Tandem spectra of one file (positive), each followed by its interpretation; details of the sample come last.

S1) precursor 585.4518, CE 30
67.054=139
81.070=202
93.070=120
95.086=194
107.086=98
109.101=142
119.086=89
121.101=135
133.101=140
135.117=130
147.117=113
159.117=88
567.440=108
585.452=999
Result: Composition C37H61O5+; not identified further. Elutes at 77 s.
Peak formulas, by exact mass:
  m/z 585.452 C37H61O5+ (precursor)
  m/z 567.440 C37H59O4+ loss of H2O
  m/z 159.117 C12H15+
  m/z 147.117 C11H15+
  m/z 135.117 C10H15+
  m/z 133.101 C10H13+
  m/z 121.101 C9H13+
  m/z 119.086 C9H11+
  m/z 109.101 C8H13+
  m/z 107.086 C8H11+
  m/z 95.086 C7H11+
  m/z 93.070 C7H9+
  m/z 81.070 C6H9+
  m/z 67.054 C5H7+

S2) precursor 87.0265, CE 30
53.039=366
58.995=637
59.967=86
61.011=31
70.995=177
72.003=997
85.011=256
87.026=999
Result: Composition C4H7S+; not identified further. May be an in-source fragment. Elutes at 73 s.
Peak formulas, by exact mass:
  m/z 87.026 C4H7S+ (precursor)
  m/z 70.995 C3H3S+ loss of CH4
  m/z 58.995 C2H3S+ loss of C2H4
  m/z 53.039 C4H5+ loss of H2S

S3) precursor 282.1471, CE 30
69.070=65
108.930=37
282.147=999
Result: Composition C13H25KNO3+; not identified further. This ion alone may not settle the call. Elutes at 76 s.
Peak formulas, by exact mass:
  m/z 282.147 C13H25KNO3+ (precursor)
  m/z 69.070 C5H9+

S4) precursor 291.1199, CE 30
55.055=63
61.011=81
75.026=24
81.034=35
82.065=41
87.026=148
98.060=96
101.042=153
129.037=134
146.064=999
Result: Composition C12H23N2O2S2+; not identified further. Elutes at 73 s.
Peak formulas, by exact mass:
  m/z 146.064 C6H12NOS+
  m/z 129.037 C6H9OS+
  m/z 101.042 C5H9S+
  m/z 98.060 C5H8NO+
  m/z 87.026 C4H7S+
  m/z 82.065 C5H8N+
  m/z 61.011 C2H5S+
  m/z 55.055 C4H7+

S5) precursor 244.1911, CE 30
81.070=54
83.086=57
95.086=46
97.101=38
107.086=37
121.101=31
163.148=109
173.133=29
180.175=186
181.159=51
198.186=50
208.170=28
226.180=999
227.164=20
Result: Ion C13H26NO3+, likely [M+H]+ of C13H25NO3; structure open. Likely class: Fatty Acyls. Elutes at 76 s.
Chance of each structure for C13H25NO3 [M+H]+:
  13-amino-13-oxotridecanoic acid, NC(=O)CCCCCCCCCCCC(=O)O (in silico) 21%
  other 79%
Peak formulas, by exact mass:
  m/z 226.180 C13H24NO2+ loss of H2O
  m/z 198.186 C12H24NO+ loss of CH2O2
  m/z 181.159 C12H21O+ loss of CH5NO2
  m/z 180.175 C12H22N+ loss of CH2O2 + H2O
  m/z 163.148 C12H19+ loss of CH7NO3
  m/z 95.086 C7H11+
  m/z 83.086 C6H11+
  m/z 81.070 C6H9+

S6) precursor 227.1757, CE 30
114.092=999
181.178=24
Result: Composition C12H23N2O2+; not identified further. Elutes at 78 s.
Peak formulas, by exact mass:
  m/z 114.092 C6H12NO+

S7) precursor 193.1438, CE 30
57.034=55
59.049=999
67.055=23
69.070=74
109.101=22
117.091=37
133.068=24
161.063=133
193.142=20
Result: Ion C9H21O4+, likely [M+H]+ of C9H20O4; structure open. Likely class: Organooxygen compounds. Elutes at 70 s.
Chance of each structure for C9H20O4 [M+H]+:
  2-[2-(2-hydroxypropoxy)propoxy]propan-1-ol, CC(O)COC(C)COC(C)CO 34%
  3-[3-(3-hydroxypropoxy)propoxy]propan-1-ol, OCCCOCCCOCCCO 28%
  1-[2-(2-hydroxypropoxy)propoxy]propan-2-ol, CC(O)COCC(C)OCC(C)O 5%
  other 33%
Peak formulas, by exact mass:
  m/z 193.142 C9H21O4+ (precursor)
  m/z 69.070 C5H9+
  m/z 59.049 C3H7O+
  m/z 57.034 C3H5O+

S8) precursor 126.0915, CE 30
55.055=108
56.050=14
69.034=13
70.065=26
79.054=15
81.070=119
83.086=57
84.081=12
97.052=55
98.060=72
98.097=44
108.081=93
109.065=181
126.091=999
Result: Composition C7H12NO+; not identified further. Elutes at 72 s.
Peak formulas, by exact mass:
  m/z 126.091 C7H12NO+ (precursor)
  m/z 109.065 C7H9O+ loss of NH3
  m/z 108.081 C7H10N+ loss of H2O
  m/z 98.097 C6H12N+ loss of CO
  m/z 98.060 C5H8NO+ loss of C2H4
  m/z 84.081 C5H10N+ loss of C2H2O
  m/z 83.086 C6H11+ loss of HNCO
  m/z 81.070 C6H9+ loss of CH3NO
  m/z 79.054 C6H7+ loss of CH5NO
  m/z 70.065 C4H8N+ loss of C3H4O
  m/z 69.034 C4H5O+ loss of C3H7N
  m/z 56.050 C3H6N+ loss of C4H6O
  m/z 55.055 C4H7+ loss of C3H5NO

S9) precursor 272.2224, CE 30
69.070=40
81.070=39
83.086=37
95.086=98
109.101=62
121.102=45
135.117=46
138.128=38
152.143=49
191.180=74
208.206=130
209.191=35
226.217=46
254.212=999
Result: Ion C15H30NO3+, likely [M+H]+ of C15H29NO3; structure open. Elutes at 73 s.
Chance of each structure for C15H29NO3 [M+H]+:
  15-amino-15-oxopentadecanoic acid, NC(=O)CCCCCCCCCCCCCC(=O)O (in silico) 16%
  other 84%
Peak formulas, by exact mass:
  m/z 254.212 C15H28NO2+ loss of H2O
  m/z 226.217 C14H28NO+ loss of CH2O2
  m/z 208.206 C14H26N+ loss of CH2O2 + H2O
  m/z 191.180 C14H23+ loss of CH7NO3
  m/z 152.143 C10H18N+
  m/z 135.117 C10H15+
  m/z 121.102 C9H13+
  m/z 109.101 C8H13+
  m/z 95.086 C7H11+
  m/z 69.070 C5H9+

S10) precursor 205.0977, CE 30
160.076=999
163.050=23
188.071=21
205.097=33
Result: Ion C11H13N2O2+, likely [M+H]+ of C11H12N2O2; structure open. Likely class: Indoles and derivatives. Elutes at 75 s.
Peak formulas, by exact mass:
  m/z 205.097 C11H13N2O2+ (precursor)
  m/z 160.076 C10H10NO+ loss of CH3NO

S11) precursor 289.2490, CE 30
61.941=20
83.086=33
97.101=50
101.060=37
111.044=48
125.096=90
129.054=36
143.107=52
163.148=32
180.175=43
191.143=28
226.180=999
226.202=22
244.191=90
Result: Tentative composition C15H33N2O3+. Elutes at 77 s.
Peak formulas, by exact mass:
  m/z 244.191 C13H26NO3+ loss of C2H7N
  m/z 226.180 C13H24NO2+ loss of C2H9NO
  m/z 180.175 C12H22N+
  m/z 143.107 C8H15O2+
  m/z 125.096 C8H13O+
  m/z 111.044 C6H7O2+
  m/z 97.101 C7H13+

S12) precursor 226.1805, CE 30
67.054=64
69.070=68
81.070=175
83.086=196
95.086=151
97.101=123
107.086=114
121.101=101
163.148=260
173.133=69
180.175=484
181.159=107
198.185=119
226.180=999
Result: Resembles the [M+H-H2O]+ spectrum of FA 13:1;O2 (m/z 227.1642); the precursor differs by +HN -O. Ion formula C13H24NO2+. Suggests O replaced by NH (such as acid to amide). The formula is firmer than the structure. May be an in-source fragment of S11. Elutes at 76 s.
Peak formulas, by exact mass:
  m/z 226.180 C13H24NO2+ (precursor)
  m/z 181.159 C12H21O+ loss of CH3NO
  m/z 180.175 C12H22N+ loss of CH2O2
  m/z 163.148 C12H19+ loss of CH5NO2
  m/z 121.101 C9H13+
  m/z 107.086 C8H11+
  m/z 97.101 C7H13+
  m/z 95.086 C7H11+
  m/z 83.086 C6H11+
  m/z 81.070 C6H9+
  m/z 69.070 C5H9+
  m/z 67.054 C5H7+

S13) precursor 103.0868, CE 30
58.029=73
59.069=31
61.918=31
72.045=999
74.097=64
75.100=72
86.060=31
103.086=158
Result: Ion C4H11N2O+, likely [M+H]+ of C4H10N2O; structure open. Likely class: Organic carbonic acids and derivatives. Elutes at 78 s.
Chance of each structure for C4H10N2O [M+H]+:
  Trimethylurea, CNC(=O)N(C)C 22%
  other 78%
Peak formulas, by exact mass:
  m/z 103.086 C4H11N2O+ (precursor)
  m/z 72.045 C3H6NO+ loss of CH5N
  m/z 58.029 C2H4NO+ loss of C2H7N

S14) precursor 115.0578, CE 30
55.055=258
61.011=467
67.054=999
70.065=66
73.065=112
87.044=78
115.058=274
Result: Composition C6H11S+; not identified further. May be an in-source fragment. Elutes at 72 s.
Peak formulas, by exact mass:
  m/z 115.058 C6H11S+ (precursor)
  m/z 67.054 C5H7+ loss of CH4S
  m/z 61.011 C2H5S+ loss of C4H6
  m/z 55.055 C4H7+ loss of C2H4S

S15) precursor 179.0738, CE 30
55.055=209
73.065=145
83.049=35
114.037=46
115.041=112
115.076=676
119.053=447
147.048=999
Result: Ion C7H15O3S+, likely [M+H]+ of C7H14O3S; structure open. Elutes at 72 s.
Chance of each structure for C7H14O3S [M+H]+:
  methyl 5-methylsulfinylpentanoate, COC(=O)CCCCS(C)=O 43%
  other 57%
Peak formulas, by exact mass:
  m/z 147.048 C6H11O2S+ loss of CH4O
  m/z 119.053 C5H11OS+ loss of C2H4O2
  m/z 115.076 C6H11O2+ loss of CH4OS
  m/z 73.065 C4H9O+
  m/z 55.055 C4H7+

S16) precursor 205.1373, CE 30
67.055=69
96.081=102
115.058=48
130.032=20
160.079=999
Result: Tentative composition C9H21N2OS+. Elutes at 71 s.
Peak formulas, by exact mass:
  m/z 160.079 C7H14NOS+ loss of C2H7N
  m/z 115.058 C6H11S+ loss of C3H10N2O
  m/z 96.081 C6H10N+
  m/z 67.055 C5H7+

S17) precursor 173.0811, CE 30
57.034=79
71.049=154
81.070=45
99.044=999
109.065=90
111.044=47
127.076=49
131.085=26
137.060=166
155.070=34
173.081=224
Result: Composition C8H13O4+; not identified further. Elutes at 78 s.
Peak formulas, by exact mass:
  m/z 173.081 C8H13O4+ (precursor)
  m/z 137.060 C8H9O2+ loss of 2 H2O
  m/z 127.076 C7H11O2+ loss of CH2O2
  m/z 111.044 C6H7O2+ loss of C2H6O2
  m/z 109.065 C7H9O+ loss of CH2O2 + H2O
  m/z 99.044 C5H7O2+ loss of C3H6O2
  m/z 81.070 C6H9+ loss of C2H4O4
  m/z 71.049 C4H7O+
  m/z 57.034 C3H5O+

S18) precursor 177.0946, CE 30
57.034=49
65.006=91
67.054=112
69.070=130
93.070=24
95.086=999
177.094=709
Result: Ion C8H17O2S+, likely [M+H]+ of C8H16O2S; structure open. Elutes at 71 s.
Peak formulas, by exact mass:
  m/z 177.094 C8H17O2S+ (precursor)
  m/z 95.086 C7H11+ loss of CH6O2S
  m/z 69.070 C5H9+
  m/z 67.054 C5H7+
  m/z 65.006 CH5OS+
  m/z 57.034 C3H5O+

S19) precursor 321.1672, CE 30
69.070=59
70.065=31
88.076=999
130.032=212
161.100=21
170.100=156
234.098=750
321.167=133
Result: Ion C14H29N2O2S2+, likely [M+H]+ of C14H28N2O2S2; structure open. Elutes at 72 s.
Peak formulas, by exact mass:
  m/z 321.167 C14H29N2O2S2+ (precursor)
  m/z 234.098 C10H20NOS2+ loss of C4H9NO
  m/z 170.100 C9H16NS+
  m/z 130.032 C5H8NOS+
  m/z 88.076 C4H10NO+
  m/z 69.070 C5H9+

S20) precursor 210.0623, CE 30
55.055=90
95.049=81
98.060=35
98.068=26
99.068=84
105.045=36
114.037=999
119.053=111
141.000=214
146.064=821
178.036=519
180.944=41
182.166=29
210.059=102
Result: Ion C7H16NO2S2+, likely [M+H]+ of C7H15NO2S2; structure open. Elutes at 76 s.
Peak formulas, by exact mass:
  m/z 178.036 C6H12NOS2+ loss of CH4O
  m/z 146.064 C6H12NOS+ loss of CH4OS
  m/z 119.053 C5H11OS+ loss of C2H5NOS
  m/z 114.037 C5H8NS+ loss of C2H8O2S
  m/z 95.049 C6H7O+
  m/z 55.055 C4H7+

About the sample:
Organism or sample type: Arabidopsis thaliana
Instrument: Thermo Q Exactive HF hybrid Orbitrap
Run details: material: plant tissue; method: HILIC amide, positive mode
Project: Arabidopsis Nit1 knockout metabolomics
